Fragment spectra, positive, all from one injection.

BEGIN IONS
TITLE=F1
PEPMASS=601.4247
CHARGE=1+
119.0859 100 C9H11+
145.1014 93 C11H13+
133.1014 76
105.0703 58 C8H9+
121.1015 58
107.0860 58 C8H11+
157.1015 57 C12H13+
93.0704 55 C7H9+
159.1171 53 C12H15+
81.0705 46
END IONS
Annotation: [M+H]+ of C40H56O4. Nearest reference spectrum Nostoxanthin, CC(C=CC=C(C)C=CC1=C(C)CC(O)C(O)C1(C)C)=CC=CC=C(C)C=CC=C(C)C=CC1=C(C)CC(O)C(O)C1(C)C; the fit is partial, so an isomer is as likely. Elutes at 483 s.

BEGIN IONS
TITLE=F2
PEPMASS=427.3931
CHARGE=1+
109.1015 100 C8H13+
95.0860 91 C7H11+
135.1170 34
121.1015 33
81.0704 32 C6H9+
123.1172 32 C9H15+
149.1326 31 C11H17+
107.0859 27 C8H11+
191.1796 24 C14H23+
163.1481 22
END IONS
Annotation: [M+H]+ of C30H50O. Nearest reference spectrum lanosterol, CC(C)=CCCC(C)C1CCC2(C)C3=C(CCC12C)C1(C)CCC(O)C(C)(C)C1CC3; the fit is partial, so an isomer is as likely. Elutes at 615 s.

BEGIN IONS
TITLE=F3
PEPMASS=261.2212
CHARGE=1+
243.2104 100 C18H27+
187.1479 36 C14H19+
95.0858 33 C7H11+
173.1323 29 C13H17+
147.1166 23 C11H15+
121.1012 22
261.2210 22 C18H29O+ (precursor)
109.1014 21 C8H13+
203.1793 19 C15H23+
107.0857 18 C8H11+
END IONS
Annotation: Lipid FA 18:3 (C18H30O2, [M+H-H2O]+), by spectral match. Double-bond position and branching are not determined. Elutes at 471 s.

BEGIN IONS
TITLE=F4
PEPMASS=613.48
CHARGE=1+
95.0859 100 C7H11+
81.0703 98 C6H9+
67.0548 82 C5H7+
93.0702 64 C7H9+
119.0857 59 C9H11+
109.1014 56 C8H13+
121.1012 54
107.0858 52 C8H11+
145.1011 46 C11H13+
69.0705 45 C5H9+
END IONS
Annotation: C39H64O5, seen as [M+H]+: DG 36:6. Sum composition; the individual chains are not resolved. Elutes at 474 s.

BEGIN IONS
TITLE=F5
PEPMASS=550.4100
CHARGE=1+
119.0855 100 C9H11+
121.1012 79
145.1009 77 C11H13+
93.0701 76 C7H9+
107.0856 74 C8H11+
105.0700 65 C8H9+
131.0854 56 C10H11+
133.1010 52
157.1009 46 C12H13+
81.0703 44 C6H9+
END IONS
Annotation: C32H52O6, [M+NH4]+: alisol A 24-acetate or an isomer (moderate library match). CC(=O)OC(C(O)CC(C)C1=C2CC(O)C3C4(C)CCC(=O)C(C)(C)C4CCC3(C)C2(C)CC1)C(C)(C)O. Elutes at 541 s.

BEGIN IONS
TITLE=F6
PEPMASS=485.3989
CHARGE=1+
69.0704 100 C5H9+
109.1012 67 C8H13+
95.0857 61 C7H11+
229.1944 51
135.1167 51
81.0702 39 C6H9+
121.1011 35
161.1320 33 C12H17+
107.0856 32 C8H11+
159.1163 30 C12H15+
END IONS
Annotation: Level 3: C32H52O3 | [M+H]+ | 4,5,9,9,13,20,20-heptamethyl-24-oxahexacyclo[17.3.2.0<1,18>.0<4,17>.0<5,14>.0< 8,13>]tetracos-10-yl acetate or isomer | CC(=O)OC1CCC2(C)C(CCC3(C)C2CCC2C4C5OCC4(CCC5(C)C)CCC23C)C1(C)C. Elutes at 464 s.

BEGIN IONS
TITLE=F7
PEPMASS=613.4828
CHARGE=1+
81.0705 100 C6H9+
95.0860 97 C7H11+
67.0549 68 C5H7+
109.1015 64 C8H13+
121.1015 55
93.0704 55 C7H9+
119.0859 55 C9H11+
89.0602 54
107.0859 52 C8H11+
145.1012 49 C11H13+
END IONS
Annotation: C39H64O5, seen as [M+H]+: DG 36:6. Only the total of carbons and double bonds is known. Elutes at 512 s.

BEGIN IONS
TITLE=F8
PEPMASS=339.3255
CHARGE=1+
57.0705 100 C4H9+
69.0704 84 C5H9+
83.0859 78 C6H11+
71.0860 68 C5H11+
97.1014 54 C7H13+
95.0858 52 C7H11+
81.0702 52 C6H9+
135.1167 42
85.1016 42 C6H13+
121.1011 40
END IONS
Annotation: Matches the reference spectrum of FA 22:1: C22H42O2, ion [M+H]+. Elutes at 458 s.

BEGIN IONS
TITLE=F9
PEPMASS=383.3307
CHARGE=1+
95.0858 100 C7H11+
109.1014 82 C8H13+
81.0703 80 C6H9+
107.0856 67 C8H11+
121.1011 57
135.1167 55
93.0701 47 C7H9+
161.1321 44 C12H17+
149.1323 43 C11H17+
147.1165 42 C11H15+
END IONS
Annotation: Neutral formula C27H44O2 ([M+H-H2O]+); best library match 24-oxocholesterol (LMST01010133), SMILES C1CC2C3CC=C4CC(O)CCC4(C)C3CCC2(C)C1C(C)CCC(=O)C(C)C. Elutes at 480 s.

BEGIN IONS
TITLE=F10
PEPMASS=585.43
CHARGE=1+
145.1012 100 C11H13+
121.1014 86
119.0857 86 C9H11+
133.1013 77
93.0703 70 C7H9+
105.0702 69 C8H9+
157.1012 58 C12H13+
107.0859 56 C8H11+
81.0704 54
159.1169 49 C12H15+
END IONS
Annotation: C40H56O3, [M+H]+: Antheraxanthin or an isomer (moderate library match). CC(C=CC=C(C)C=CC1=C(C)CC(O)CC1(C)C)=CC=CC=C(C)C=CC=C(C)C=CC12OC1(C)CC(O)CC2(C)C. Elutes at 482 s.

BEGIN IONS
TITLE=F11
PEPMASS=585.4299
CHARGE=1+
119.0859 100 C9H11+
145.1012 94 C11H13+
121.1014 85
105.0704 82 C8H9+
133.1013 80
81.0704 65
107.0861 64 C8H11+
109.1016 59 C8H13+
93.0704 58 C7H9+
157.1013 57 C12H13+
END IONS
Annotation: C40H56O3, [M+H]+: Antheraxanthin or an isomer (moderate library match). CC(C=CC=C(C)C=CC1=C(C)CC(O)CC1(C)C)=CC=CC=C(C)C=CC=C(C)C=CC12OC1(C)CC(O)CC2(C)C. Elutes at 509 s.

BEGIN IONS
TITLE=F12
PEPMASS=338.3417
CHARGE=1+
83.0860 100 C6H11+
69.0705 94 C5H9+
97.1015 88 C7H13+
57.0706 79 C4H9+
95.0859 55 C7H11+
71.0861 52 C5H11+
81.0704 51 C6H9+
111.1170 36 C8H15+
135.1168 36
121.1013 36
END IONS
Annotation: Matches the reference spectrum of FA 22:1 amide: C22H43NO, ion [M+H]+. Double-bond position and branching are not determined. Elutes at 502 s.

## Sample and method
Organism: Euphorbiaceae
Mass spectrometer: Q-Exactive Plus
Preparation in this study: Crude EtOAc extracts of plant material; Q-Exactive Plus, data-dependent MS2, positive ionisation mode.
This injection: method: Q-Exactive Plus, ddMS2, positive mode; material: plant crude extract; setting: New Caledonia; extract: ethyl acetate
Title: New Caledonian Euphorbiaceae part1
